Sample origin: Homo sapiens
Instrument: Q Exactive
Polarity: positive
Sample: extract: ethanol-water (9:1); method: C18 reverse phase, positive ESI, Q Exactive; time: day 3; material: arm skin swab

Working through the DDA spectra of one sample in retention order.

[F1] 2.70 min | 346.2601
59.0497(267) <C3H7O+>
71.0495(211) <C4H7O+>
93.0700(273) <C7H9+>
95.0857(237) <C7H11+>
99.0442(220) <C5H7O2+>
99.0806(213) <C6H11O+>
105.0700(274) <C8H9+>
107.0857(474) <C8H11+>
109.1014(304) <C8H13+>
123.0806(480)
125.0963(387)
127.1119(484) <C8H15O+>
141.0912(288) <C8H13O2+>
151.0756(216) <C9H11O2+>
155.1068(416) <C9H15O2+>
175.1484(315) <C13H19+>
189.1280(231) <C13H17O+>
193.1590(688)
211.1696(1000) <C13H23O2+>
275.2003(413) <C18H27O2+ (H9NO3 lost)>
293.2108(608) <C18H29O3+ (2 H2O + NH3 lost)>
311.2210(750) <C18H31O4+ (H2O + NH3 lost)>
Assignment: Likely formula C18H32O5 ([M+NH4]+, ion C18H36NO5+).

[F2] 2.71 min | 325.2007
71.0495(471) <C4H7O+>
81.0701(344) <C6H9+>
83.0494(580) <C5H7O+>
93.0700(419) <C7H9+>
95.0856(558) <C7H11+>
99.0442(822) <C5H7O2+>
99.0806(329) <C6H11O+>
107.0857(419) <C8H11+>
109.0649(455) <C7H9O+>
109.1014(363) <C8H13+>
119.0857(374) <C9H11+>
123.0806(522)
125.0963(487)
135.0807(431)
137.0964(350) <C9H13O+>
153.0913(349) <C9H13O2+>
155.1068(344) <C9H15O2+>
165.0912(405) <C10H13O2+>
183.1019(417) <C10H15O3+>
289.1794(649) <C18H25O3+ (2 H2O lost)>
307.1898(582) <C18H27O4+ (H2O lost)>
325.1986(1000) <precursor>
Assignment: The ion is C18H29O5+.

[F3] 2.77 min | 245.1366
55.0548(235) <C4H7+>
57.0340(165) <C3H5O+>
67.0547(185) <C5H7+>
79.0546(137) <C6H7+>
81.0702(169) <C6H9+>
83.0858(253) <C6H11+>
87.0442(162) <C4H7O2+>
93.0703(124) <C7H9+>
95.0856(121) <C7H11+>
97.1014(815) <C7H13+>
99.0445(107) <C5H7O2+>
107.0857(319) <C8H11+>
125.0963(1000)
126.0996(119)
130.1229(138)
135.0806(115)
153.0914(112) <C9H13O2+ (C3H8O3 lost)>
171.1025(140) <C9H15O3+ (C3H6O2 lost)>
189.1125(770) <C9H17O4+ (C3H4O lost)>
218.1185(122)
227.1272(176) <C12H19O4+ (H2O lost)>
245.1378(843) <precursor>
Assignment: The ion is C12H21O5+.

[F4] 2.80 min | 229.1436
55.0548(29)
57.0340(111) <C3H5O+>
59.0497(45) <C3H7O+>
67.0547(582) <C5H7+>
68.0580(33)
71.0495(39)
81.0702(77) <C6H9+>
83.0858(55) <C6H11+>
85.0650(37)
91.0544(41) <C7H7+>
93.0700(38)
95.0857(72) <C7H11+>
103.0391(28)
109.1014(1000) <C8H13+>
110.1047(109)
111.0807(49) <C7H11O+>
119.0858(83) <C9H11+>
137.0965(62) <C9H13O+ (C3H8O3 lost)>
155.1069(125) <C9H15O2+ (C3H6O2 lost)>
173.1176(272) <C9H17O3+ (C3H4O lost)>
174.1210(31)
229.1438(434) <precursor>
Assignment: Likely formula C12H20O4 ([M+H]+, ion C12H21O4+).

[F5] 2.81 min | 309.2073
71.0495(400) <C4H7O+>
81.0701(336) <C6H9+>
83.0494(618) <C5H7O+>
85.0650(318) <C5H9O+>
93.0701(362) <C7H9+>
95.0857(364) <C7H11+>
99.0442(946) <C5H7O2+>
107.0857(495) <C8H11+>
109.0650(411) <C7H9O+>
119.0857(325) <C9H11+>
121.1014(355)
123.0806(514)
125.0963(567)
149.0964(374) <C10H13O+>
153.0913(317) <C9H13O2+>
163.1120(492) <C11H15O+>
165.0914(402) <C10H13O2+>
205.1226(329) <C13H17O2+>
223.1331(290) <C13H19O3+ (C5H10O lost)>
273.1851(497)
291.1945(1000) <C18H27O3+ (H2O lost)>
309.2041(344) <precursor>
Assignment: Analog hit: FA 18:3;O2 | [M+H-H2O]+ | delta +15.9949 | +O. Ion formula C18H29O4+. The formula is firmer than the structure.

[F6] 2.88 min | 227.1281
55.0548(109) <C4H7+>
67.0546(150) <C5H7+>
71.0495(47) <C4H7O+>
79.0545(83) <C6H7+>
81.0701(87) <C6H9+>
83.0857(107) <C6H11+>
93.0700(74) <C7H9+>
97.1013(383) <C7H13+>
99.0442(53) <C5H7O2+>
99.0805(54) <C6H11O+>
107.0856(165) <C8H11+>
109.1013(165) <C8H13+>
123.0806(69)
125.0963(497)
126.0996(52)
135.0806(73)
151.1119(65) <C10H15O+ (C2H4O3 lost)>
153.0913(51) <C9H13O2+ (C3H6O2 lost)>
171.1017(76) <C9H15O3+ (C3H4O lost)>
189.1124(284) <C9H17O4+ (C3H2 lost)>
209.1537(50)
227.1282(1000) <precursor>
Assignment: The ion is C12H19O4+.

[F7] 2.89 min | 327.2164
71.0495(474) <C4H7O+>
81.0701(537) <C6H9+>
85.0650(400) <C5H9O+>
93.0700(673) <C7H9+>
95.0856(762) <C7H11+>
99.0442(876) <C5H7O2+>
99.0806(562) <C6H11O+>
107.0857(739) <C8H11+>
109.0649(439) <C7H9O+>
109.1014(471) <C8H13+>
119.0857(399) <C9H11+>
123.0807(577)
125.0963(733)
127.1119(429) <C8H15O+>
135.0806(457)
149.0963(397) <C10H13O+>
153.0913(591) <C9H13O2+>
155.1069(476) <C9H15O2+>
163.1120(1000) <C11H15O+>
249.1851(681) <C16H25O2+ (C2H6O3 lost)>
291.1953(708) <C18H27O3+ (2 H2O lost)>
293.1743(547) <C17H25O4+ (CH6O lost)>
Assignment: The ion is C18H31O5+.

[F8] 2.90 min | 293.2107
71.0495(475) <C4H7O+>
81.0701(560) <C6H9+>
93.0700(574) <C7H9+>
95.0493(430) <C6H7O+>
95.0857(610) <C7H11+>
99.0805(410) <C6H11O+>
105.0700(398) <C8H9+>
107.0857(718) <C8H11+>
109.1013(437) <C8H13+>
119.0857(497) <C9H11+>
123.0806(484)
125.0599(755) <C7H9O2+>
125.0962(393)
133.1014(410) <C10H13+>
137.0963(395) <C9H13O+>
149.0964(610) <C10H13O+>
151.1120(467) <C10H15O+>
153.0912(402) <C9H13O2+>
163.1120(506) <C11H15O+>
275.1640(429)
275.2003(723) <C18H27O2+ (H2O lost)>
293.2106(1000) <precursor>
Assignment: The ion is C18H29O3+. Class: Fatty Acyls.
